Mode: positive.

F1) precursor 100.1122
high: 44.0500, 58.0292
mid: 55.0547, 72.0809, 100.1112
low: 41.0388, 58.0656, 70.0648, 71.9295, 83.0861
C6H14N+; most likely C6H13N as [M+H]+. No structure assigned. Estimated probability 0.97.
Candidates for C6H13N [M+H]+, with the chance of each: CC1CCCCN1 0.13; Cyclohexylamine, NC1CCCCC1 0.06; 2,5-dimethylpyrrolidine, CC1CCC(C)N1 0.03; other 0.78
Assigned peaks: 100.1112 = C6H14N+ precursor; 83.0861 = C6H11+ loss of NH3; 72.0809 = C4H10N+ loss of C2H4; 70.0648 = C4H8N+ loss of C2H6; 58.0656 = C3H8N+ loss of C3H6; 55.0547 = C4H7+ loss of C2H7N; 44.0500 = C2H6N+ loss of C4H8; 41.0388 = C3H5+ loss of C3H9N

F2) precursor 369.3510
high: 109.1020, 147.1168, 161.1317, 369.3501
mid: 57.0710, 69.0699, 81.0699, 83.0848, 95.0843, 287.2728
The ion is C27H45+. Likely class: Steroids and steroid derivatives. Estimated probability 1.00.
Candidates, with the chance of each: Cholesterol, CC(C)CCCC(C)C1CCC2C3CC=C4CC(O)CCC4(C)C3CCC12C as [M+H-H2O]+ 0.17; 5-beta-cholestan-3-beta,6-beta-diol, CC(C)CCCC(C)C1CCC2C3CC(O)C4CC(O)CCC4(C)C3CCC12C as [M+H-2H2O]+ 0.06; 5beta-cholestane-3alpha,7alpha-diol, CC(C)CCCC(C)C1CCC2C3C(O)CC4CC(O)CCC4(C)C3CCC12C as [M+H-2H2O]+ 0.04; CC(C)CCCC(C)C1CCC2C3C(CCC12C)C1(C)CCC(O)CC12CC32 as [M+H-H2O]+ 0.04; CC(C)CCCC(C)C1CCC2C3CC(O)C4=CCCCC4(C)C3CCC12C as [M+H-H2O]+ 0.04; other 0.65
Assigned peaks: 369.3501 = C27H45+ precursor; 287.2728 = C21H35+ loss of C6H10; 161.1317 = C12H17+; 147.1168 = C11H15+; 95.0843 = C7H11+; 83.0848 = C6H11+; 81.0699 = C6H9+; 69.0699 = C5H9+

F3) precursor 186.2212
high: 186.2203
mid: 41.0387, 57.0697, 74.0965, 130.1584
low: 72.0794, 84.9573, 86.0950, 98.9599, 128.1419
The ion is C12H28N+. Estimated probability 1.00.
Assigned peaks: 186.2203 = C12H28N+ precursor; 130.1584 = C8H20N+ loss of C4H8; 74.0965 = C4H12N+; 57.0697 = C4H9+; 41.0387 = C3H5+

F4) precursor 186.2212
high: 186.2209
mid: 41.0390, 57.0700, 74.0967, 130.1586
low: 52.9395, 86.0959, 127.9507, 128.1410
Putatively Tributylamine (C12H27N, [M+H]+): CCCCN(CCCC)CCCC.
Assigned peaks: 186.2209 = C12H28N+ precursor; 130.1586 = C8H20N+ loss of C4H8; 86.0959 = C5H12N+; 74.0967 = C4H12N+; 57.0700 = C4H9+

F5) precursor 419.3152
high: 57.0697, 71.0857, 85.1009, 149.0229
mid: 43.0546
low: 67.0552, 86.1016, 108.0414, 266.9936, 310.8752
Neutral formula C26H42O4 ([M+H]+); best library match Bis(3,5,5-trimethylhexyl) phthalate, SMILES CC(C)(C)CC(C)CCOC(=O)c1ccccc1C(=O)OCCC(C)CC(C)(C)C. No standard was run, so an isomer is possible.
Assigned peaks: 149.0229 = C8H5O3+; 85.1009 = C6H13+; 71.0857 = C5H11+; 57.0697 = C4H9+; 43.0546 = C3H7+

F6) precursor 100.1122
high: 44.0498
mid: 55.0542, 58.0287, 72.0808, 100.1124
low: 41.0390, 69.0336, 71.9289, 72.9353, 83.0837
C6H14N+; most likely C6H13N as [M+H]+. No structure assigned. Estimated probability 0.97.
Candidates for C6H13N [M+H]+, with the chance of each: CC1CCCCN1 0.13; Cyclohexylamine, NC1CCCCC1 0.06; 2,5-dimethylpyrrolidine, CC1CCC(C)N1 0.03; other 0.78
Assigned peaks: 100.1124 = C6H14N+ precursor; 72.0808 = C4H10N+ loss of C2H4; 55.0542 = C4H7+ loss of C2H7N; 44.0498 = C2H6N+ loss of C4H8; 41.0390 = C3H5+ loss of C3H9N

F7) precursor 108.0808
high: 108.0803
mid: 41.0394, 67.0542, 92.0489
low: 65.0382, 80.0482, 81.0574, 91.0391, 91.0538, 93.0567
Level 3: C7H9N | [M+H]+ | 2,6-Dimethylpyridine or isomer | Cc1cccc(C)n1.
Assigned peaks: 108.0803 = C7H10N+ precursor; 93.0567 = C6H7N+•; 92.0489 = C6H6N+ loss of CH4; 67.0542 = C5H7+ loss of C2H3N; 65.0382 = C5H5+ loss of C2H5N; 41.0394 = C3H5+ loss of C4H5N

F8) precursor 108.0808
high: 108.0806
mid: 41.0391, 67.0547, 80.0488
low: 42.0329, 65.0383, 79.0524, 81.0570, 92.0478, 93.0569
C7H9N, seen as [M+H]+. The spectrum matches 2,6-Dimethylpyridine, Cc1cccc(C)n1 (MSI level 2).
Assigned peaks: 108.0806 = C7H10N+ precursor; 93.0569 = C6H7N+•; 80.0488 = C5H6N+ loss of C2H4; 67.0547 = C5H7+ loss of C2H3N; 65.0383 = C5H5+ loss of C2H5N; 42.0329 = C2H4N+ loss of C5H6; 41.0391 = C3H5+ loss of C4H5N

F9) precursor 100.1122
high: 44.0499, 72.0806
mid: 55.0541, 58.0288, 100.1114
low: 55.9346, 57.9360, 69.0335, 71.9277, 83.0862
C6H14N+; most likely C6H13N as [M+H]+. No structure assigned. Estimated probability 0.97.
Candidates for C6H13N [M+H]+, with the chance of each: CC1CCCCN1 0.13; Cyclohexylamine, NC1CCCCC1 0.06; 2,5-dimethylpyrrolidine, CC1CCC(C)N1 0.03; other 0.78
Assigned peaks: 100.1114 = C6H14N+ precursor; 72.0806 = C4H10N+ loss of C2H4; 55.0541 = C4H7+ loss of C2H7N; 44.0499 = C2H6N+ loss of C4H8

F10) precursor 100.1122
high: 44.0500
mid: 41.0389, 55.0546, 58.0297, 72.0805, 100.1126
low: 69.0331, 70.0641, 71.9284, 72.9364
C6H14N+; most likely C6H13N as [M+H]+. No structure assigned. Estimated probability 0.97.
Candidates for C6H13N [M+H]+, with the chance of each: CC1CCCCN1 0.13; Cyclohexylamine, NC1CCCCC1 0.06; 2,5-dimethylpyrrolidine, CC1CCC(C)N1 0.03; other 0.78
Assigned peaks: 100.1126 = C6H14N+ precursor; 72.0805 = C4H10N+ loss of C2H4; 70.0641 = C4H8N+ loss of C2H6; 55.0546 = C4H7+ loss of C2H7N; 44.0500 = C2H6N+ loss of C4H8; 41.0389 = C3H5+ loss of C3H9N

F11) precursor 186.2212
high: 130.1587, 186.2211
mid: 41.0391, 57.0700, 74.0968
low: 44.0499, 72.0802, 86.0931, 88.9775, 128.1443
[M+H]+, C12H27N, CCCCN(CCCC)CCCC, Tributylamine [level 2].
Assigned peaks: 186.2211 = C12H28N+ precursor; 130.1587 = C8H20N+ loss of C4H8; 74.0968 = C4H12N+; 72.0802 = C4H10N+; 57.0700 = C4H9+

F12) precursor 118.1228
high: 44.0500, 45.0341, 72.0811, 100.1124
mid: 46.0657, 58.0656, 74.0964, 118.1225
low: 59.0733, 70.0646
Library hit: N,N-Diethylethanolamine; C6H15NO; [M+H]+; CCN(CC)CCO. Class: Organic nitrogen compounds / Organonitrogen compounds.
Assigned peaks: 118.1225 = C6H16NO+ precursor; 100.1124 = C6H14N+ loss of H2O; 74.0964 = C4H12N+ loss of C2H4O; 72.0811 = C4H10N+ loss of C2H6O; 70.0646 = C4H8N+ loss of C2H8O; 58.0656 = C3H8N+ loss of C3H8O; 46.0657 = C2H8N+ loss of C4H8O; 45.0341 = C2H5O+ loss of C4H11N; 44.0500 = C2H6N+ loss of C4H10O

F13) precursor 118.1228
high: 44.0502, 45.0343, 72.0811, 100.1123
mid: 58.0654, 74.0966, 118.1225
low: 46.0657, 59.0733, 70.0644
Level 2: N,N-Diethylethanolamine | C6H15NO | [M+H]+ | CCN(CC)CCO.
Assigned peaks: 118.1225 = C6H16NO+ precursor; 100.1123 = C6H14N+ loss of H2O; 74.0966 = C4H12N+ loss of C2H4O; 72.0811 = C4H10N+ loss of C2H6O; 70.0644 = C4H8N+ loss of C2H8O; 58.0654 = C3H8N+ loss of C3H8O; 46.0657 = C2H8N+ loss of C4H8O; 45.0343 = C2H5O+ loss of C4H11N; 44.0502 = C2H6N+ loss of C4H10O

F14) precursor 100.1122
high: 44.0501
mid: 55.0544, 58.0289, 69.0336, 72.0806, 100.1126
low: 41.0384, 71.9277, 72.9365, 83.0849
C6H14N+; most likely C6H13N as [M+H]+. No structure assigned. Estimated probability 0.97.
Candidates for C6H13N [M+H]+, with the chance of each: CC1CCCCN1 0.13; Cyclohexylamine, NC1CCCCC1 0.06; 2,5-dimethylpyrrolidine, CC1CCC(C)N1 0.03; other 0.78
Assigned peaks: 100.1126 = C6H14N+ precursor; 83.0849 = C6H11+ loss of NH3; 72.0806 = C4H10N+ loss of C2H4; 55.0544 = C4H7+ loss of C2H7N; 44.0501 = C2H6N+ loss of C4H8; 41.0384 = C3H5+ loss of C3H9N

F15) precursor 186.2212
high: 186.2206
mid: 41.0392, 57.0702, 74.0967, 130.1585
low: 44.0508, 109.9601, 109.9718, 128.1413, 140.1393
The ion is C12H28N+. Likely class: Organonitrogen compounds. Estimated probability 1.00.
Assigned peaks: 186.2206 = C12H28N+ precursor; 130.1585 = C8H20N+ loss of C4H8; 74.0967 = C4H12N+; 57.0702 = C4H9+; 41.0392 = C3H5+

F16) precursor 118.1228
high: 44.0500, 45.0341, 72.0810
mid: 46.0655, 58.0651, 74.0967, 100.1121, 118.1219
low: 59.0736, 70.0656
Neutral formula C6H15NO ([M+H]+); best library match N,N-Diethylethanolamine, SMILES CCN(CC)CCO.
Assigned peaks: 118.1219 = C6H16NO+ precursor; 100.1121 = C6H14N+ loss of H2O; 74.0967 = C4H12N+ loss of C2H4O; 72.0810 = C4H10N+ loss of C2H6O; 70.0656 = C4H8N+ loss of C2H8O; 58.0651 = C3H8N+ loss of C3H8O; 46.0655 = C2H8N+ loss of C4H8O; 45.0341 = C2H5O+ loss of C4H11N; 44.0500 = C2H6N+ loss of C4H10O

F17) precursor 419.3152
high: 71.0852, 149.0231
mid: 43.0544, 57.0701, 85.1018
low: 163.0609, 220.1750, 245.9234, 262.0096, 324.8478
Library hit: Bis(3,5,5-trimethylhexyl) phthalate; C26H42O4; [M+H]+; CC(CCOC(=O)c1ccccc1C(=O)OCCC(C)CC(C)(C)C)CC(C)(C)C. No standard was run, so an isomer is possible.
Assigned peaks: 149.0231 = C8H5O3+; 85.1018 = C6H13+; 71.0852 = C5H11+; 57.0701 = C4H9+; 43.0544 = C3H7+

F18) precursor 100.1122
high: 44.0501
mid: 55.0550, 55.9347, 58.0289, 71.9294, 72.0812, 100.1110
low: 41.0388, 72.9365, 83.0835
C6H14N+; most likely C6H13N as [M+H]+. No structure assigned. Estimated probability 0.97.
Candidates for C6H13N [M+H]+, with the chance of each: CC1CCCCN1 0.13; Cyclohexylamine, NC1CCCCC1 0.06; 2,5-dimethylpyrrolidine, CC1CCC(C)N1 0.03; other 0.78
Assigned peaks: 100.1110 = C6H14N+ precursor; 72.0812 = C4H10N+ loss of C2H4; 55.0550 = C4H7+ loss of C2H7N; 44.0501 = C2H6N+ loss of C4H8; 41.0388 = C3H5+ loss of C3H9N

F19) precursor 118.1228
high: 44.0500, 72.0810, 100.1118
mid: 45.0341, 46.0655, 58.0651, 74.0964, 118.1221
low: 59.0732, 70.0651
Neutral formula C6H15NO ([M+H]+); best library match N,N-Diethylethanolamine, SMILES CCN(CC)CCO. (Organic nitrogen compounds / Organonitrogen compounds).
Assigned peaks: 118.1221 = C6H16NO+ precursor; 100.1118 = C6H14N+ loss of H2O; 74.0964 = C4H12N+ loss of C2H4O; 72.0810 = C4H10N+ loss of C2H6O; 70.0651 = C4H8N+ loss of C2H8O; 58.0651 = C3H8N+ loss of C3H8O; 46.0655 = C2H8N+ loss of C4H8O; 45.0341 = C2H5O+ loss of C4H11N; 44.0500 = C2H6N+ loss of C4H10O

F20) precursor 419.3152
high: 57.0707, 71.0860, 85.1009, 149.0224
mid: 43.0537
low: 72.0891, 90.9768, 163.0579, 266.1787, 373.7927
[M+H]+ of Bis(3,5,5-trimethylhexyl) phthalate (C26H42O4); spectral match. CC(CCOC(=O)c1ccccc1C(=O)OCCC(C)CC(C)(C)C)CC(C)(C)C Could also be Maxacalcitol (C=C1C(=CC=C2CCCC3(C)C2CCC3C(C)OCCC(C)(C)O)CC(O)CC1O).
Assigned peaks: 149.0224 = C8H5O3+; 85.1009 = C6H13+; 71.0860 = C5H11+; 57.0707 = C4H9+; 43.0537 = C3H7+

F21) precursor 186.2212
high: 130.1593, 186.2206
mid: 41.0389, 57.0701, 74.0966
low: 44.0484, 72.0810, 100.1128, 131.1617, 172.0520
[M+H]+, C12H27N, CCCCN(CCCC)CCCC, Tributylamine [level 2].
Assigned peaks: 186.2206 = C12H28N+ precursor; 130.1593 = C8H20N+ loss of C4H8; 74.0966 = C4H12N+; 72.0810 = C4H10N+; 57.0701 = C4H9+

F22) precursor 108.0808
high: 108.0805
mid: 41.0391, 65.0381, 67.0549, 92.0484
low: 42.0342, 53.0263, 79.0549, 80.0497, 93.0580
2,6-Dimethylpyridine, C7H9N, [M+H]+, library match (level 2). SMILES Cc1cccc(C)n1.
Assigned peaks: 108.0805 = C7H10N+ precursor; 93.0580 = C6H7N+•; 92.0484 = C6H6N+ loss of CH4; 80.0497 = C5H6N+ loss of C2H4; 79.0549 = C6H7+ loss of CH3N; 67.0549 = C5H7+ loss of C2H3N; 65.0381 = C5H5+ loss of C2H5N; 42.0342 = C2H4N+ loss of C5H6; 41.0391 = C3H5+ loss of C4H5N

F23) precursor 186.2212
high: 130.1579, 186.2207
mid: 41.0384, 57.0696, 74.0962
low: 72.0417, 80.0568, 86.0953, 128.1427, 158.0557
Level 2: Tributylamine | C12H27N | [M+H]+ | C(CCC)N(CCCC)CCCC.
Assigned peaks: 186.2207 = C12H28N+ precursor; 130.1579 = C8H20N+ loss of C4H8; 128.1427 = C8H18N+ loss of C4H10; 86.0953 = C5H12N+; 74.0962 = C4H12N+; 57.0696 = C4H9+

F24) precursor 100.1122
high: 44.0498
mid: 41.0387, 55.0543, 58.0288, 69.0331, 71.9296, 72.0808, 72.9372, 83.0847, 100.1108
C6H14N+; most likely C6H13N as [M+H]+. No structure assigned. Estimated probability 0.97.
Candidates for C6H13N [M+H]+, with the chance of each: CC1CCCCN1 0.13; Cyclohexylamine, NC1CCCCC1 0.06; 2,5-dimethylpyrrolidine, CC1CCC(C)N1 0.03; other 0.78
Assigned peaks: 100.1108 = C6H14N+ precursor; 83.0847 = C6H11+ loss of NH3; 72.0808 = C4H10N+ loss of C2H4; 55.0543 = C4H7+ loss of C2H7N; 44.0498 = C2H6N+ loss of C4H8; 41.0387 = C3H5+ loss of C3H9N

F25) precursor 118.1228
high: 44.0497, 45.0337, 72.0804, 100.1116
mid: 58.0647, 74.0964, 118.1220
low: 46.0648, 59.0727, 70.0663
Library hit: N,N-Diethylethanolamine; C6H15NO; [M+H]+; OCCN(CC)CC.
Assigned peaks: 118.1220 = C6H16NO+ precursor; 100.1116 = C6H14N+ loss of H2O; 74.0964 = C4H12N+ loss of C2H4O; 72.0804 = C4H10N+ loss of C2H6O; 58.0647 = C3H8N+ loss of C3H8O; 46.0648 = C2H8N+ loss of C4H8O; 45.0337 = C2H5O+ loss of C4H11N; 44.0497 = C2H6N+ loss of C4H10O

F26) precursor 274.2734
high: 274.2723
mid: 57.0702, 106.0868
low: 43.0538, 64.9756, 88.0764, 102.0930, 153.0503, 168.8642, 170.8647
C16H36NO2+; most likely C16H35NO2 as [M+H]+. No structure assigned. Estimated probability 0.95.
Candidates, with the chance of each: Lauryldiethanolamine, CCCCCCCCCCCCN(CCO)CCO as [M+H]+ 0.39; Palmitic acid, CCCCCCCCCCCCCCCC(=O)O as [M+NH4]+ 0.04; other 0.57
Assigned peaks: 274.2723 = C16H36NO2+ precursor; 106.0868 = C4H12NO2+; 88.0764 = C4H10NO+; 57.0702 = C4H9+; 43.0538 = C3H7+

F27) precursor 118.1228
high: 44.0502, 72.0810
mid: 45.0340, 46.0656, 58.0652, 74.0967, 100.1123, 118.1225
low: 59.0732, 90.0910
[M+H]+ of N,N-Diethylethanolamine (C6H15NO); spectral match. CCN(CC)CCO. Belongs to Organic nitrogen compounds > Organonitrogen compounds.
Assigned peaks: 118.1225 = C6H16NO+ precursor; 100.1123 = C6H14N+ loss of H2O; 74.0967 = C4H12N+ loss of C2H4O; 72.0810 = C4H10N+ loss of C2H6O; 58.0652 = C3H8N+ loss of C3H8O; 46.0656 = C2H8N+ loss of C4H8O; 45.0340 = C2H5O+ loss of C4H11N; 44.0502 = C2H6N+ loss of C4H10O

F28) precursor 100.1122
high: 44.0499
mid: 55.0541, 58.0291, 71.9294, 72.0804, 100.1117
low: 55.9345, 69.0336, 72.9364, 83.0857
C6H14N+; most likely C6H13N as [M+H]+. No structure assigned. Estimated probability 0.97.
Candidates for C6H13N [M+H]+, with the chance of each: CC1CCCCN1 0.13; Cyclohexylamine, NC1CCCCC1 0.06; 2,5-dimethylpyrrolidine, CC1CCC(C)N1 0.03; other 0.78
Assigned peaks: 100.1117 = C6H14N+ precursor; 83.0857 = C6H11+ loss of NH3; 72.0804 = C4H10N+ loss of C2H4; 55.0541 = C4H7+ loss of C2H7N; 44.0499 = C2H6N+ loss of C4H8

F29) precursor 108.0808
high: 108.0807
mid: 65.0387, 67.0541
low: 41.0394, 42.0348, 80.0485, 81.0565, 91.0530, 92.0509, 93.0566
2,6-Dimethylpyridine, C7H9N, [M+H]+, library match (level 2). SMILES Cc1cccc(C)n1. Compound class: Organoheterocyclic compounds / Pyridines and derivatives.
Assigned peaks: 108.0807 = C7H10N+ precursor; 93.0566 = C6H7N+•; 80.0485 = C5H6N+ loss of C2H4; 67.0541 = C5H7+ loss of C2H3N; 65.0387 = C5H5+ loss of C2H5N; 41.0394 = C3H5+ loss of C4H5N

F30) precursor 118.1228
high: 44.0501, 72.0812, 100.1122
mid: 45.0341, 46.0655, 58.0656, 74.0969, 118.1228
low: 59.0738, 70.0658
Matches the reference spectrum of N,N-Diethylethanolamine. Formula C6H15NO, ion [M+H]+, structure CCN(CC)CCO.
Assigned peaks: 118.1228 = C6H16NO+ precursor; 100.1122 = C6H14N+ loss of H2O; 74.0969 = C4H12N+ loss of C2H4O; 72.0812 = C4H10N+ loss of C2H6O; 70.0658 = C4H8N+ loss of C2H8O; 58.0656 = C3H8N+ loss of C3H8O; 46.0655 = C2H8N+ loss of C4H8O; 45.0341 = C2H5O+ loss of C4H11N; 44.0501 = C2H6N+ loss of C4H10O

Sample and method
Species: Homo sapiens
Mass spectrometer: 6545 Q-TOF LC/MS
Title: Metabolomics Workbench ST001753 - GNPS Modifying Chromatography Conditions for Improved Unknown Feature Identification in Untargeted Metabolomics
